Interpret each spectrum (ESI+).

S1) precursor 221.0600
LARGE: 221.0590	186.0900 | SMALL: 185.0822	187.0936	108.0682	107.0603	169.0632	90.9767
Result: Ion C10H10ClN4+, likely [M+H]+ of C10H9ClN4; structure open. Confidence 0.98. Elutes at 129 s.
Fragment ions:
185.0822 C10H9N4+ (loss of HCl)
186.0900 C10H10N4+•
221.0590 C10H10ClN4+ precursor
Ranked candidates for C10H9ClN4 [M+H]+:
4-N-(6-chloropyridazin-3-yl)benzene-1,4-diamine, Nc1ccc(Nc2ccc(Cl)nn2)cc1, p=0.25
4-N-(5-chloropyrimidin-2-yl)benzene-1,4-diamine, Nc1ccc(Nc2ncc(Cl)cn2)cc1, p=0.04
Nc1ccc(Nc2nccc(Cl)n2)cc1 (in silico), p=0.03
other, p=0.68

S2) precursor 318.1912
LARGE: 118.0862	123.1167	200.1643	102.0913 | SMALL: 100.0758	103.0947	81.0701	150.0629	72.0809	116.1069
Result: Ion formula C15H28NO6+; adduct and structure open. Confidence 0.98. Elutes at 98 s.
Fragment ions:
81.0701 C6H9+
100.0758 C5H10NO+
102.0913 C5H12NO+
118.0862 C5H12NO2+
123.1167 C9H15+
200.1643 C11H22NO2+

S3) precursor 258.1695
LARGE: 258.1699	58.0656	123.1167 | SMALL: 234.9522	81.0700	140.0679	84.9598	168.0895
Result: Ion C13H24NO4+, likely [M+H]+ of C13H23NO4; structure open. Confidence 0.96. Elutes at 59 s.
Fragment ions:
58.0656 C3H8N+
81.0700 C6H9+
123.1167 C9H15+
258.1699 C13H24NO4+ precursor
Ranked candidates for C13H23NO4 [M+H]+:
4-oxo-4-(2,2,6,6-tetramethylpiperidin-4-yl)oxybutanoic acid, CC1(C)CC(OC(=O)CCC(=O)O)CC(C)(C)N1, p=0.39
COC(=O)CC(=O)OC1CC(C)(C)NC(C)(C)C1, p=0.07
other, p=0.54

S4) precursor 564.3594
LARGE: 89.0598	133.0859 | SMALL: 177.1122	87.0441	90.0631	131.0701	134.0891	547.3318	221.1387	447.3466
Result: Putatively dodecaethylene glycol (C24H50O13, [M+NH4]+): OCCOCCOCCOCCOCCOCCOCCOCCOCCOCCOCCOCCO. Compound class: Organic oxygen compounds > Organooxygen compounds. Elutes at 125 s.
Fragment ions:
87.0441 C4H7O2+
89.0598 C4H9O2+ (*CCOCCO)
131.0701 C6H11O3+
133.0859 C6H13O3+ (*CCOCCOCCO)
177.1122 C8H17O4+ (*CCOCCOCCOCCO)
221.1387 C10H21O5+ (*CCOCCOCCOCCOCCO)
547.3318 C24H51O13+ (loss of NH3)

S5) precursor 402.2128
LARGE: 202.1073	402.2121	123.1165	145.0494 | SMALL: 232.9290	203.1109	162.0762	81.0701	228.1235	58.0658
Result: Ion C19H32NO8+, likely [M+H]+ of C19H31NO8; structure open. Likely class: Carboxylic acids and derivatives. Confidence 0.98. Elutes at 99 s.
Fragment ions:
123.1165 C9H15+
145.0494 C6H9O4+
162.0762 C6H12NO4+
202.1073 C9H16NO4+
402.2121 C19H32NO8+ precursor
Ranked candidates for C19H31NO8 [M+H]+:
CC1(C)CC(OC(=O)CCC(=O)O)CC(C)(C)N1CCOC(=O)CCC(=O)O (in silico), p=0.22
other, p=0.78

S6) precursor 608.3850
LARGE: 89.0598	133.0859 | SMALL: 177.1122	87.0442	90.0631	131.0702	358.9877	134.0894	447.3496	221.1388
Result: Formula C26H54O14, ion [M+NH4]+. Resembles HO-PEG13-OH (O(CCOCCOCCOCCO)CCOCCOCCOCCOCCOCCOCCOCCOCCO) but not peak for peak; possibly an isomer. Elutes at 128 s.
Fragment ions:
87.0442 C4H7O2+
89.0598 C4H9O2+
133.0859 C6H13O3+
177.1122 C8H17O4+
221.1388 C10H21O5+

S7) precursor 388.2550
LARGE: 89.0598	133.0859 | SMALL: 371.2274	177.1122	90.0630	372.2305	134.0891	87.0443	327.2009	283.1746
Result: C16H34O9, seen as [M+NH4]+; assigned to Octaethylene glycol, OCCOCCOCCOCCOCCOCCOCCOCCO. Likely class: Organooxygen compounds. Confidence 0.90. Elutes at 108 s.
Fragment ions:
89.0598 C4H9O2+ (*CCOCCO)
133.0859 C6H13O3+ (*CCOCCOCCO)
177.1122 C8H17O4+ (*CCOCCOCCOCCO)
371.2274 C16H35O9+ (loss of NH3)
Ranked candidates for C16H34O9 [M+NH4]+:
Octaethylene glycol, OCCOCCOCCOCCOCCOCCOCCOCCO, p=0.90
other, p=0.10

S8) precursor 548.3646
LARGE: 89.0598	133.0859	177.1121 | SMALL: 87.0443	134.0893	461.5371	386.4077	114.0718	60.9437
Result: Ion C24H54NO12+, likely [M+NH4]+ of C24H50O12; structure open. Likely class: Organooxygen compounds. Confidence 0.93. Elutes at 122 s.
Fragment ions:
87.0443 C4H7O2+
89.0598 C4H9O2+
133.0859 C6H13O3+
177.1121 C8H17O4+
Ranked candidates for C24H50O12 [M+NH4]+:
CCOCCOCCOCCOCCOCCOCCOCCOCCOCCOCCOCCO (in silico), p=0.13
other, p=0.87

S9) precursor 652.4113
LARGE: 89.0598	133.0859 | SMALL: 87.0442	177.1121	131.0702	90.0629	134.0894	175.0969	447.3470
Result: Tentative: HO-PEG14-OH (C28H58O15, [M+NH4]+), OCCOCCOCCOCCOCCOCCOCCOCCOCCOCCOCCOCCOCCOCCO, or a close isomer. Elutes at 131 s.
Fragment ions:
87.0442 C4H7O2+
89.0598 C4H9O2+
131.0702 C6H11O3+
133.0859 C6H13O3+
175.0969 C8H15O4+
177.1121 C8H17O4+

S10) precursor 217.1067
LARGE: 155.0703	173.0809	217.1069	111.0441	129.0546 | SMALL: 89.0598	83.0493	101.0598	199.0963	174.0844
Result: Ion formula C10H17O5+; adduct and structure open. Confidence 0.99. Elutes at 125 s.
Fragment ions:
83.0493 C5H7O+
89.0598 C4H9O2+
101.0598 C5H9O2+
111.0441 C6H7O2+
129.0546 C6H9O3+ (loss of C4H8O2)
155.0703 C8H11O3+ (loss of C2H6O2)
173.0809 C8H13O4+ (loss of C2H4O)
199.0963 C10H15O4+ (loss of H2O)
217.1069 C10H17O5+ precursor

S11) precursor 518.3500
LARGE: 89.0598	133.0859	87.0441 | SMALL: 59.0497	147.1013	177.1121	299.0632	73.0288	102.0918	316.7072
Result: Ion C23H52NO11+, likely [M+NH4]+ of C23H48O11; structure open. Likely class: Organooxygen compounds. Confidence 0.96. Elutes at 141 s.
Fragment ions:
59.0497 C3H7O+
73.0288 C3H5O2+
87.0441 C4H7O2+
89.0598 C4H9O2+
133.0859 C6H13O3+
147.1013 C7H15O3+
177.1121 C8H17O4+

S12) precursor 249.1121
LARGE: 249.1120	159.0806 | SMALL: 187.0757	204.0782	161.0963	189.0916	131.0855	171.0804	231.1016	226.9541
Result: Ion formula C14H17O4+; adduct and structure open. Confidence 1.00. Elutes at 121 s.
Fragment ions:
131.0855 C10H11+
159.0806 C11H11O+ (loss of C3H6O3)
161.0963 C11H13O+ (loss of C3H4O3)
171.0804 C12H11O+ (loss of C2H6O3)
187.0757 C12H11O2+ (loss of C2H6O2)
189.0916 C12H13O2+ (loss of C2H4O2)
204.0782 C12H12O3+•
231.1016 C14H15O3+ (loss of H2O)
249.1120 C14H17O4+ precursor

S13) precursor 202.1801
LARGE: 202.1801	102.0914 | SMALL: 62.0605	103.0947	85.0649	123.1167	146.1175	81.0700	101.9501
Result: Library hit: 4-Hydroxy-1-(2-hydroxyethyl)-2,2,6,6-tetramethylpiperidine; C11H23NO2; [M+H]+; C(CO)N1C(C)(C)CC(O)CC1(C)C. Elutes at 17 s.
Fragment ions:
62.0605 C2H8NO+
81.0700 C6H9+
85.0649 C5H9O+
102.0914 C5H12NO+
123.1167 C9H15+ (loss of C2H9NO2)
146.1175 C7H16NO2+ (loss of C4H8)
202.1801 C11H24NO2+ precursor

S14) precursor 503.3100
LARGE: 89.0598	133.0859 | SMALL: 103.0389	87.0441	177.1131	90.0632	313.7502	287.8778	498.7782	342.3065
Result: undecaethylene glycol, C22H46O12, [M+H]+, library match (level 2). SMILES OCCOCCOCCOCCOCCOCCOCCOCCOCCOCCOCCO. Compound class: Organooxygen compounds. Elutes at 122 s.
Fragment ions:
87.0441 C4H7O2+
89.0598 C4H9O2+ (*CCOCCO)
133.0859 C6H13O3+ (*CCOCCOCCO)
177.1131 C8H17O4+ (*CCOCCOCCOCCO)

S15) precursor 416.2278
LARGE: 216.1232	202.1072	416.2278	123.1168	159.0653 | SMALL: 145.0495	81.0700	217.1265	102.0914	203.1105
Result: Ion C20H34NO8+, likely [M+H]+ of C20H33NO8; structure open. Confidence 0.96. Elutes at 117 s.
Fragment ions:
81.0700 C6H9+
102.0914 C5H12NO+
123.1168 C9H15+
145.0495 C6H9O4+
159.0653 C7H11O4+
202.1072 C9H16NO4+
216.1232 C10H18NO4+
416.2278 C20H34NO8+ precursor

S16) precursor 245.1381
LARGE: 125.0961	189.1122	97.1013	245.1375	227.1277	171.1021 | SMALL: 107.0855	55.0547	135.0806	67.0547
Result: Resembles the [M+H]+ spectrum of Diethyl 2-methyl-3-oxosuccinate (CCOC(=O)C(=O)C(C)C(=O)OCC, m/z 203.0914); the precursor differs by +C3H6. Ion C12H21O5+, neutral C12H20O5. The scaffold is a hypothesis. Elutes at 134 s.
Fragment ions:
55.0547 C4H7+
67.0547 C5H7+
97.1013 C7H13+
107.0855 C8H11+
125.0961 C8H13O+
135.0806 C9H11O+
171.1021 C9H15O3+ (loss of C3H6O2)
189.1122 C9H17O4+ (loss of C3H4O)
245.1375 C12H21O5+ precursor

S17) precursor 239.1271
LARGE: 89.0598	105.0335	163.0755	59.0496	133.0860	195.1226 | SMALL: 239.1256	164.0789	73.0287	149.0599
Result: Ion C13H19O4+, likely [M+H]+ of C13H18O4; structure open. Confidence 0.94. Elutes at 114 s.
Fragment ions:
59.0496 C3H7O+
73.0287 C3H5O2+
89.0598 C4H9O2+
105.0335 C7H5O+
133.0860 C6H13O3+
149.0599 C9H9O2+ (loss of C4H10O2)
163.0755 C10H11O2+ (loss of C3H8O2)
239.1256 C13H19O4+ precursor
Ranked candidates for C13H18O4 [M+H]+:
2-[2-(2-methoxyethoxy)ethoxy]-1-phenylethanone, COCCOCCOCC(=O)c1ccccc1, p=0.14
1-(2-hydroxypropoxy)propan-2-yl benzoate, CC(O)COCC(C)OC(=O)c1ccccc1, p=0.09
other, p=0.77

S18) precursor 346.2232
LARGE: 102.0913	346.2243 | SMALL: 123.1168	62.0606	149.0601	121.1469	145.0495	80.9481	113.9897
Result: Ion C17H32NO6+, likely [M+H]+ of C17H31NO6; structure open. Confidence 0.97. Elutes at 78 s.
Fragment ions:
62.0606 C2H8NO+
102.0913 C5H12NO+
123.1168 C9H15+
145.0495 C6H9O4+
149.0601 C9H9O2+
346.2243 C17H32NO6+ precursor
Ranked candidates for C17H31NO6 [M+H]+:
CC1(C)CC(OC(=O)CCC(=O)OCCO)CC(C)(C)N1CCO (in silico), p=0.16
CC1(C)CC(OCCOC(=O)CCC(=O)O)CC(C)(C)N1CCO (in silico), p=0.05
other, p=0.79

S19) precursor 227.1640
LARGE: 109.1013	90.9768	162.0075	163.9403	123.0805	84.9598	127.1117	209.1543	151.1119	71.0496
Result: Ion C13H23O3+, likely [M+H]+ of C13H22O3; structure open. Confidence 0.97. Elutes at 133 s.
Fragment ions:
71.0496 C4H7O+
109.1013 C8H13+
123.0805 C8H11O+
127.1117 C8H15O+
151.1119 C10H15O+ (loss of C3H8O2)
209.1543 C13H21O2+ (loss of H2O)

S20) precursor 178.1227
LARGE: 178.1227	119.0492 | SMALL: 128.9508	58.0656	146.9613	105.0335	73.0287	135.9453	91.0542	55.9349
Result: Ion formula C11H16NO+; adduct and structure open. May be an in-source fragment. Confidence 1.00. Elutes at 66 s.
Fragment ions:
58.0656 C3H8N+
91.0542 C7H7+ (loss of C4H9NO)
105.0335 C7H5O+ (loss of C4H11N)
119.0492 C8H7O+ (loss of C3H9N)
178.1227 C11H16NO+ precursor

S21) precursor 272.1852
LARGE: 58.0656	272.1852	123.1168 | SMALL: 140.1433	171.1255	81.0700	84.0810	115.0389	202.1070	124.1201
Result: Ion C14H26NO4+, likely [M+H]+ of C14H25NO4; structure open. Likely class: Fatty Acyls. Confidence 0.96. Elutes at 105 s.
Fragment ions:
58.0656 C3H8N+
81.0700 C6H9+
84.0810 C5H10N+
115.0389 C5H7O3+
123.1168 C9H15+
140.1433 C9H18N+
202.1070 C9H16NO4+ (loss of C5H10)
272.1852 C14H26NO4+ precursor
Ranked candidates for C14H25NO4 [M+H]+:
COC(=O)CCC(=O)OC1CC(C)(C)NC(C)(C)C1, p=0.25
CC1(C)CC(OC(=O)CCCC(=O)O)CC(C)(C)N1, p=0.23
CC(CC(=O)OC1CC(C)(C)NC(C)(C)C1)C(=O)O, p=0.04
other, p=0.48

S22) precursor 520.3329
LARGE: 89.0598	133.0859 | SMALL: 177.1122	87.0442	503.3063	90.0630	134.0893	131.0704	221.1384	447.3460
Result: Neutral formula C22H46O12 ([M+NH4]+); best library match undecaethylene glycol, SMILES OCCOCCOCCOCCOCCOCCOCCOCCOCCOCCOCCO. (Organic oxygen compounds / Organooxygen compounds). Elutes at 121 s.
Fragment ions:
87.0442 C4H7O2+
89.0598 C4H9O2+ (*CCOCCO)
131.0704 C6H11O3+
133.0859 C6H13O3+ (*CCOCCOCCO)
177.1122 C8H17O4+ (*CCOCCOCCOCCO)
221.1384 C10H21O5+ (*CCOCCOCCOCCOCCO)
503.3063 C22H47O12+ (loss of NH3)

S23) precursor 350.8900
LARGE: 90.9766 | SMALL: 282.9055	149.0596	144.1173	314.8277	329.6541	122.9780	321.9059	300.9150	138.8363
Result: Unknown. Elutes at 54 s.

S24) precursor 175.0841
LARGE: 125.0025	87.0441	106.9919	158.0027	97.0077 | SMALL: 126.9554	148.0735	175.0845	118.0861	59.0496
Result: No annotation. Elutes at 104 s.

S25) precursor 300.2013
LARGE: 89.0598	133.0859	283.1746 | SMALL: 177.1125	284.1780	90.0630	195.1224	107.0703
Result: C12H26O7, seen as [M+NH4]+; assigned to Hexaethylene glycol, OCCOCCOCCOCCOCCOCCO. Likely class: Organooxygen compounds. Confidence 0.94. Elutes at 93 s.
Fragment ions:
89.0598 C4H9O2+ (*CCOCCO)
133.0859 C6H13O3+ (*CCOCCOCCO)
283.1746 C12H27O7+ (loss of NH3)
Ranked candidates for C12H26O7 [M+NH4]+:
Hexaethylene glycol, OCCOCCOCCOCCOCCOCCO, p=0.94
other, p=0.06

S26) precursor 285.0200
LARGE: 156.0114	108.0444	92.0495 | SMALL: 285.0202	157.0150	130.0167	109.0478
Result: [M+H]+, C10H9ClN4O2S, N(c1ccc(Cl)nn1)S(=O)(=O)c1ccc(N)cc1, Sulfachloropyridazine [level 2] The isomer Sulfaclozine (Nc1ccc(S(=O)(=O)Nc2cncc(Cl)n2)cc1) fits about as well. Compound class: Benzenoids > Benzene and substituted derivatives. Elutes at 129 s.
Fragment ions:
92.0495 C6H6N+
108.0444 C6H6NO+
130.0167 C4H5ClN3+
156.0114 C6H6NO2S+
285.0202 C10H10ClN4O2S+ precursor

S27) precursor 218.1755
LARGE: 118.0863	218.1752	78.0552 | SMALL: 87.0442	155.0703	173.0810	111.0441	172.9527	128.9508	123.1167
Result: Ion C11H24NO3+, likely [M+H]+ of C11H23NO3; structure open. Confidence 0.98. Elutes at 23 s.
Fragment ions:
78.0552 C2H8NO2+
87.0442 C4H7O2+
111.0441 C6H7O2+
118.0863 C5H12NO2+
218.1752 C11H24NO3+ precursor
Ranked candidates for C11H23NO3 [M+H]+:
CC1(C)CC(O)CC(C)(C)N1CC(O)O (in silico), p=0.15
1-(2-hydroxyethoxy)-2,2,6,6-tetramethylpiperidin-4-ol, CC1(C)CC(O)CC(C)(C)N1OCCO, p=0.04
1-(2-hydroperoxyethyl)-2,2,6,6-tetramethylpiperidin-4-ol, CC1(C)CC(O)CC(C)(C)N1CCOO, p=0.03
other, p=0.78

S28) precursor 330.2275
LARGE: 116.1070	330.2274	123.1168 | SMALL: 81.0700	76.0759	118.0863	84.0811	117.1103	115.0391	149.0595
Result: Ion C17H32NO5+, likely [M+H]+ of C17H31NO5; structure open. Likely class: Fatty Acyls. Confidence 0.95. Elutes at 116 s.
Fragment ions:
76.0759 C3H10NO+
81.0700 C6H9+
84.0811 C5H10N+
115.0391 C5H7O3+
116.1070 C6H14NO+
118.0863 C5H12NO2+
123.1168 C9H15+
330.2274 C17H32NO5+ precursor
Ranked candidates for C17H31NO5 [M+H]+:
COCCN1C(C)(C)CC(OC(=O)CCCC(=O)O)CC1(C)C (in silico), p=0.09
COCCN1C(C)(C)CC(OC(=O)CCC(=O)OC)CC1(C)C (in silico), p=0.06
other, p=0.85

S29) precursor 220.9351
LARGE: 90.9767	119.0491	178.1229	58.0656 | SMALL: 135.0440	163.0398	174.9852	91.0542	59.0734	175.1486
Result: Not annotated. Elutes at 30 s.

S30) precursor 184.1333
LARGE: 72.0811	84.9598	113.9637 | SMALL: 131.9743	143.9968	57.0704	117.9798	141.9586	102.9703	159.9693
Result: Ion formula C10H18NO2+; adduct and structure open. Likely class: Carboxylic acids and derivatives. Confidence 0.99. Elutes at 112 s.
Fragment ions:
57.0704 C4H9+
72.0811 C4H10N+

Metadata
MS platform: Q Exactive
Sample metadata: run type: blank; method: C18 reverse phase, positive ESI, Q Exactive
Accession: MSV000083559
